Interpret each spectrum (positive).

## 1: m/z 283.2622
(55.055,33) C4H7+,
(57.070,100) C4H9+,
(67.055,33) C5H7+,
(69.070,81) C5H9+,
(71.086,82) C5H11+,
(81.070,75) C6H9+,
(83.086,79) C6H11+,
(85.065,15) C5H9O+,
(85.101,55) C6H13+,
(93.070,31) C7H9+,
(95.085,67) C7H11+,
(97.065,20) C6H9O+,
(97.101,71) C7H13+,
(107.085,34) C8H11+,
(109.101,45) C8H13+,
(111.080,21) C7H11O+,
(111.117,24) C8H15+,
(121.101,54) C9H13+,
(123.117,26) C9H15+,
(125.096,23) C8H13O+,
(135.117,59) C10H15+,
(139.112,24) C9H15O+,
(149.132,44) C11H17+,
(153.127,22) C10H17O+,
(163.150,25),
(177.164,21),
(208.884,19),
(231.899,31),
(236.878,20),
(242.284,66),
(243.287,16),
(247.242,35) C18H31+,
(259.894,19),
(261.898,13),
(265.252,13) C18H33O+,
(283.262,55) precursor
Annotation?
Best ion formula, uncertain: C18H35O2+. Observed at 5.7 min.

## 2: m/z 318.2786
(58.066,19) C3H8N+,
(81.070,2),
(91.054,53) C7H7+,
(92.057,3),
(93.070,1),
(95.085,2),
(105.070,1),
(107.086,1),
(109.101,2),
(121.101,2),
(123.117,1),
(147.116,1),
(148.076,1),
(159.117,2),
(209.133,1),
(211.148,1),
(212.150,1),
(223.148,1),
(226.216,26) C14H28NO+,
(227.220,4),
(228.232,5) C14H30NO+,
(258.152,1),
(301.212,2),
(318.279,100) precursor
Best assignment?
Ion C21H36NO+, likely [M]+ of C21H36NO; structure open. Class: Benzene and substituted derivatives. Observed at 4.0 min.
Possible structures for C21H36NO [M]+ (probability): CC(=O)CCCCCCCCCC[N+](C)(C)Cc1ccccc1 (in silico) 0.17; other 0.83

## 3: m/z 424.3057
(81.070,9) C6H9+,
(95.086,10) C7H11+,
(101.060,7) C5H9O2+,
(105.070,8) C8H9+,
(107.086,10) C8H11+,
(109.101,7) C8H13+,
(119.086,6) C9H11+,
(121.101,8) C9H13+,
(131.086,6) C10H11+,
(133.101,9) C10H13+,
(135.117,6) C10H15+,
(145.101,12) C11H13+,
(147.117,13) C11H15+,
(157.101,8) C12H13+,
(159.117,24) C12H15+,
(161.132,10) C12H17+,
(173.133,9) C13H17+,
(185.133,6) C14H17+,
(197.133,7) C15H17+,
(199.148,8) C15H19+,
(213.164,8) C16H21+,
(245.153,9),
(271.169,6),
(335.236,15) C24H31O+,
(336.240,6),
(337.252,15),
(353.247,71) C24H33O2+,
(354.251,21),
(355.263,73),
(371.258,100) C24H35O3+,
(372.261,29),
(373.273,38),
(389.269,21) C24H37O4+,
(390.273,7),
(391.284,7),
(424.306,6) precursor
What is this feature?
The ion is C24H42NO5+. Class: Steroids and steroid derivatives. Observed at 4.2 min.

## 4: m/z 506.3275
(69.071,22) C5H9+,
(70.066,24),
(79.055,21) C6H7+,
(81.070,52) C6H9+,
(86.097,29),
(93.070,41) C7H9+,
(95.086,78) C7H11+,
(97.102,24) C7H13+,
(104.107,52),
(105.071,30) C8H9+,
(107.086,52) C8H11+,
(109.101,68) C8H13+,
(114.056,24),
(114.092,21),
(116.071,100),
(119.087,33),
(121.103,35),
(123.118,34),
(126.022,99) C2H8NO3S+,
(133.103,40),
(135.117,47) C10H15+,
(145.103,21),
(147.117,44) C11H15+,
(149.134,44),
(159.117,41) C12H15+,
(161.134,44),
(163.150,24),
(173.135,33) C10H21S+,
(175.148,42) C13H19+,
(184.073,76),
(187.151,21) C11H23S+,
(189.166,26) C11H25S+,
(201.167,48) C12H25S+,
(215.183,46) C13H27S+,
(381.320,15),
(506.329,85) precursor
Annotation?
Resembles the [M+H-2H2O]+ spectrum of Taurochenodeoxycholic acid (CC(CCC(=O)NCCS(=O)(=O)O)C1CCC2C3C(O)CC4CC(O)CCC4(C)C3CCC12C, m/z 464.2829); the precursor differs by +C3H6. That gives C29H48NO4S+. Treat the relationship as a lead only. Observed at 5.0 min.

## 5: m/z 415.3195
(69.070,14) C5H9+,
(81.070,32) C6H9+,
(93.070,13) C7H9+,
(95.085,33) C7H11+,
(97.065,14) C6H9O+,
(105.070,21) C8H9+,
(107.085,23) C8H11+,
(109.101,27) C8H13+,
(119.086,100) C9H11+,
(121.101,21) C9H13+,
(123.081,10) C8H11O+,
(123.117,11) C9H15+,
(131.086,13) C10H11+,
(133.101,24) C10H13+,
(135.117,21) C10H15+,
(143.087,12),
(145.101,36) C11H13+,
(147.117,20) C11H15+,
(149.133,11) C11H17+,
(157.101,13) C12H13+,
(159.117,25) C12H15+,
(161.132,19) C12H17+,
(171.119,11),
(173.133,13) C13H17+,
(199.148,11) C15H19+,
(209.133,11),
(255.210,15),
(267.174,11),
(269.189,27),
(273.221,13),
(357.278,14),
(379.299,42) C27H39O+,
(380.302,13),
(397.310,69) C27H41O2+,
(398.314,23),
(415.325,33) precursor
What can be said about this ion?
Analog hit: cholestan-6-oxo-3,5-diol (LMST01010126) | CC(C)CCCC(C)C1CCC2C3CC(=O)C4(O)CC(O)CCC4(C)C3CCC12C | [M+H-H2O]+ | delta +13.9793 | +O -H2. Ion formula C27H43O3+. Treat the relationship as a lead only. Observed at 5.2 min.

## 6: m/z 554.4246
(57.070,43) C4H9+,
(59.050,5) C3H7O+,
(69.071,3),
(71.086,34) C5H11+,
(72.089,3),
(73.029,100) C3H5O2+,
(74.032,3),
(83.086,3),
(85.077,4),
(85.101,24) C6H13+,
(87.044,28) C4H7O2+,
(89.060,93) C4H9O2+,
(90.064,4),
(113.133,2),
(117.093,4),
(133.086,63) C6H13O3+,
(134.091,5),
(177.112,22) C8H17O4+,
(205.111,6),
(239.152,4),
(327.201,25) C14H31O8+,
(328.209,4),
(447.355,5),
(509.414,6),
(554.426,6) precursor
What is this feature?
Ion C28H60NO9+, likely [M+NH4]+ of C28H56O9; structure open. Observed at 5.7 min.
Possible structures for C28H56O9 [M+NH4]+ (probability): CCCCCCCCCCCCCC(=O)OCCOCCOCCOCCOCCOCCOCCO 0.25; other 0.75

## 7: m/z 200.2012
(55.055,1) C4H7+,
(55.935,1),
(57.070,8) C4H9+,
(69.071,1) C5H9+,
(71.086,4) C5H11+,
(74.061,4) C3H8NO+,
(74.097,14) C4H12N+,
(75.100,1),
(81.071,2) C6H9+,
(83.086,3) C6H11+,
(86.097,1) C5H12N+,
(88.076,14) C4H10NO+,
(93.071,1) C7H9+,
(95.086,3) C7H11+,
(97.066,1) C6H9O+,
(100.077,5) C5H10NO+,
(102.092,9),
(105.070,1),
(114.056,4),
(116.108,2) C6H14NO+,
(117.071,1),
(119.086,2),
(128.145,2),
(128.952,6),
(131.087,1),
(131.976,6),
(145.103,5),
(146.963,3),
(149.986,1),
(153.957,1),
(155.976,1),
(158.963,2),
(159.118,2),
(159.971,1),
(177.982,2),
(200.201,100) precursor
Annotation?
Ion C12H26NO+, likely [M+H]+ of C12H25NO; structure open. Observed at 5.2 min.

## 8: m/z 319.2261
(55.055,11) C4H7+,
(67.054,23) C5H7+,
(69.070,15) C5H9+,
(71.086,100) C5H11+,
(79.054,20) C6H7+,
(81.070,28) C6H9+,
(91.055,29) C7H7+,
(93.070,26) C7H9+,
(95.085,25) C7H11+,
(99.080,62) C6H11O+,
(105.070,27) C8H9+,
(107.086,17) C8H11+,
(109.101,14) C8H13+,
(111.080,13) C7H11O+,
(117.070,31) C9H9+,
(119.086,39) C9H11+,
(121.103,15),
(129.070,15) C10H9+,
(131.086,24) C10H11+,
(133.101,19) C10H13+,
(135.117,11) C10H15+,
(141.128,10),
(143.087,20),
(145.101,22) C11H13+,
(147.119,13),
(151.112,32) C10H15O+,
(157.101,17) C12H13+,
(159.119,13),
(169.101,24),
(185.133,20),
(187.112,22) C13H15O+,
(203.146,12),
(205.126,12),
(217.162,12),
(301.220,16),
(319.231,17) precursor
Identity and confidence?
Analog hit: FA 20:4;O | [M+H-H2O]+ | delta +15.9949 | +O. That gives C20H31O3+. Treat the relationship as a lead only. Observed at 5.3 min.

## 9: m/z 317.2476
(81.071,7) C6H9+,
(91.054,7) C7H7+,
(93.071,5) C7H9+,
(95.086,10) C7H11+,
(105.071,7),
(107.087,16),
(109.103,11),
(119.086,6) C9H11+,
(121.101,8) C9H13+,
(123.119,8),
(131.086,7) C10H11+,
(133.101,19) C10H13+,
(135.117,5) C10H15+,
(145.104,7),
(147.119,9),
(148.078,7),
(159.119,8),
(169.104,5),
(171.117,7) C13H15+,
(173.133,16) C13H17+,
(185.136,7),
(187.151,10),
(197.136,9),
(211.148,9),
(229.134,21),
(253.195,16) C19H25+,
(257.128,11),
(271.145,11),
(271.210,13),
(281.225,18) C21H29+,
(283.174,6),
(289.154,12),
(299.139,10),
(299.205,14),
(299.236,100) C21H31O+,
(300.239,26)
Annotation?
The ion is C21H33O2+. Observed at 3.8 min.
Possible structures for C21H32O2 [M+H]+ (probability): 5beta-pregnan-3,20-dione, CC(=O)C1CCC2C3CCC4CC(=O)CCC4(C)C3CCC12C 0.07; CC1(O)CC23CCC4C(CC=C5CC(O)CCC54C)C2CCC13 0.06; 3beta-hydroxypregn-4-ene-20-one, CC(=O)C1CCC2C3CCC4=CC(O)CCC4(C)C3CCC12C 0.04; pregnenolone, CC(=O)C1CCC2C3CC=C4CC(O)CCC4(C)C3CCC12C 0.04; other 0.79

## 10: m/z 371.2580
(81.070,21) C6H9+,
(93.070,13) C7H9+,
(95.085,23) C7H11+,
(99.044,10) C5H7O2+,
(101.060,12) C5H9O2+,
(105.070,17) C8H9+,
(107.085,19) C8H11+,
(109.101,20) C8H13+,
(119.086,19) C9H11+,
(121.101,19) C9H13+,
(123.080,11) C8H11O+,
(131.086,11) C10H11+,
(133.101,23) C10H13+,
(135.117,21) C10H15+,
(145.101,19) C11H13+,
(147.117,30) C11H15+,
(149.132,14) C11H17+,
(159.117,54) C12H15+,
(161.132,33) C12H17+,
(173.132,23) C13H17+,
(175.148,12) C13H19+,
(177.127,10) C12H17O+,
(185.132,12) C14H17+,
(187.148,9) C14H19+,
(193.122,11) C12H17O2+,
(195.138,10) C12H19O2+,
(199.148,17) C15H19+,
(207.138,10) C13H19O2+,
(213.164,16) C16H21+,
(229.158,11),
(261.184,10),
(319.241,8),
(337.252,20),
(353.247,15) C24H33O2+,
(355.263,100),
(371.258,20) precursor
Annotation?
Level 3: related to the [M+H-2H2O]+ ion of Muricholic acid, CC(CCC(=O)O)C1CCC2C3C(O)C(O)C4CC(O)CCC4(C)C3CCC12C, with -H2 (-2.0157 Da). Ion formula C24H35O3+. The link is tentative. Observed at 4.1 min.

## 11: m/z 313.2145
(81.070,58) C6H9+,
(91.054,18) C7H7+,
(93.070,25) C7H9+,
(95.086,24) C7H11+,
(105.070,32) C8H9+,
(107.086,30) C8H11+,
(109.101,22) C8H13+,
(119.086,26) C9H11+,
(121.103,16),
(131.086,23) C10H11+,
(133.101,32) C10H13+,
(135.117,20) C10H15+,
(143.086,14) C11H11+,
(145.101,34) C11H13+,
(147.081,17) C10H11O+,
(147.117,24) C11H15+,
(149.133,20) C11H17+,
(151.075,25) C9H11O2+,
(157.101,18) C12H13+,
(159.117,42) C12H15+,
(161.133,34) C12H17+,
(171.117,22) C13H15+,
(173.135,24),
(175.148,14) C13H19+,
(177.091,14) C11H13O2+,
(185.133,19) C14H17+,
(209.133,40) C16H17+,
(231.142,17),
(251.179,47) C19H23+,
(253.195,42) C19H25+,
(267.179,29),
(267.215,43),
(269.190,24) C19H25O+,
(295.205,37) C21H27O+,
(297.189,20),
(313.215,100) precursor
What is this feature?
The ion is C21H29O2+. Observed at 3.6 min.

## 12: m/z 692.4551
(57.070,16) C4H9+,
(71.086,32) C5H11+,
(81.070,13) C6H9+,
(83.086,7) C6H11+,
(85.101,23) C6H13+,
(87.044,44) C4H7O2+,
(89.060,20) C4H9O2+,
(95.086,14) C7H11+,
(97.102,7) C7H13+,
(103.039,98) C4H7O3+,
(107.087,9),
(109.101,11) C8H13+,
(121.065,14) C8H9O+,
(121.103,12),
(131.070,15) C6H11O3+,
(133.086,14) C6H13O3+,
(135.117,15) C10H15+,
(147.065,9) C6H11O4+,
(147.080,8) C10H11O+,
(149.133,16) C11H17+,
(161.132,8) C12H17+,
(163.148,9) C12H19+,
(165.091,8) C10H13O2+,
(175.099,7),
(195.138,8) C12H19O2+,
(215.183,12),
(247.169,9) C16H23O2+,
(247.205,12) C17H27O+,
(247.242,16) C18H31+,
(265.252,18) C18H33O+,
(283.263,22) C18H35O2+,
(291.231,14) C19H31O2+,
(339.269,13) C24H35O+,
(357.278,100) C24H37O2+,
(358.282,14),
(447.355,7)
Best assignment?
Ion C35H66NO12+, likely [M+NH4]+ of C35H62O12; structure open. Observed at 5.4 min.
Possible structures for C35H62O12 [M+NH4]+ (probability): CCCCCCCCCc1ccc(OCCOCCOCCOCCOCCOCCOCCOCCOCCOCC(=O)O)cc1 0.48; CCC(C)CCC(CC)c1ccc(OCCOCCOCCOCCOCCOCCOCCOCCOCCOCC(=O)O)cc1 0.07; other 0.45

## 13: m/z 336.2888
(58.066,10) C3H8N+,
(69.071,3) C5H9+,
(70.065,5) C4H8N+,
(72.082,2) C4H10N+,
(81.070,5) C6H9+,
(86.096,8) C5H12N+,
(91.054,37) C7H7+,
(92.058,4),
(93.071,2) C7H9+,
(95.085,4) C7H11+,
(97.066,2) C6H9O+,
(107.087,3),
(109.103,3),
(119.087,2),
(120.082,2),
(124.076,13) C7H10NO+,
(125.085,2),
(126.024,9),
(133.103,2),
(136.076,3) C8H10NO+,
(147.117,4) C11H15+,
(164.070,27),
(165.076,2),
(182.081,31),
(183.087,3),
(193.125,2),
(199.991,3),
(210.113,3),
(226.221,3),
(228.232,6) C14H30NO+,
(244.227,15) C14H30NO2+,
(245.231,3),
(273.189,2),
(276.117,2),
(319.196,2),
(336.289,100) precursor
Which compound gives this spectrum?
The ion is C21H38NO2+. Observed at 2.9 min.

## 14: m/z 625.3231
(70.066,7) C4H8N+,
(86.097,6) C5H12N+,
(113.965,4),
(124.076,12) C7H10NO+,
(126.022,10),
(126.093,6),
(148.077,2),
(164.073,6),
(166.089,10),
(180.102,100) C10H14NO2+,
(181.106,8),
(182.083,4),
(257.131,2),
(291.174,6) C21H23O+,
(301.160,7),
(303.138,4),
(303.169,54) C17H23N2O3+,
(304.173,10),
(333.148,3),
(351.273,2),
(359.167,6),
(377.178,7),
(445.207,2),
(463.221,5),
(465.220,2),
(476.288,14),
(483.223,2),
(494.303,6) C29H40N3O4+,
(500.246,6) C31H34NO5+,
(501.239,5) C30H33N2O5+
Annotation?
Ion C33H45N4O8+, likely [M+H]+ of C33H44N4O8; structure open. Class: Tetrapyrroles and derivatives. Observed at 3.7 min.

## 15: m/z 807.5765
(397.277,3),
(413.216,2),
(413.266,43),
(414.218,2),
(414.270,53),
(415.203,3),
(415.281,100) C24H40NaO4+,
(416.167,3),
(416.284,30),
(417.294,3)
Which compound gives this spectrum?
The ion is C48H80NaO8+. Class: Steroids and steroid derivatives. Observed at 4.8 min.

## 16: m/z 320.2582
(58.066,14) C3H8N+,
(67.055,1),
(69.071,2) C5H9+,
(81.071,3) C6H9+,
(83.086,2) C6H11+,
(91.054,47) C7H7+,
(92.059,3),
(93.070,1),
(95.086,2) C7H11+,
(105.071,2),
(107.087,2),
(123.118,2),
(124.076,4) C7H10NO+,
(126.023,2),
(131.086,1),
(133.103,2),
(147.118,1),
(159.119,2),
(166.088,2),
(197.099,1),
(228.196,27) C13H26NO2+,
(229.199,4),
(257.193,2),
(275.204,1),
(285.188,2),
(301.159,3),
(302.162,3),
(303.201,2),
(320.258,100) precursor
Which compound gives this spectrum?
Ion C20H34NO2+, likely [M]+ of C20H34NO2; structure open. Observed at 3.6 min.
Possible structures for C20H34NO2 [M]+ (probability): C[N+](C)(CCCCCCCCCCC(=O)O)Cc1ccccc1 (in silico) 0.17; other 0.83

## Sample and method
Sample origin: Mus musculus
Mass spectrometer: Q-Exactive
Preparation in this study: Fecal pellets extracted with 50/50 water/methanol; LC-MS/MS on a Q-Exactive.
Sample metadata: time: collection 6; latitude and longitude as deposited: 32.84 N, 117.26 W; setting: On counter; material: feces; treatment: room air control; genotype: LDLR knockout; extract: 50/50 water/methanol; medium: high-fat diet; dose: 6 weeks; cage: 8
Dataset: Mouse Fecal Metabolites
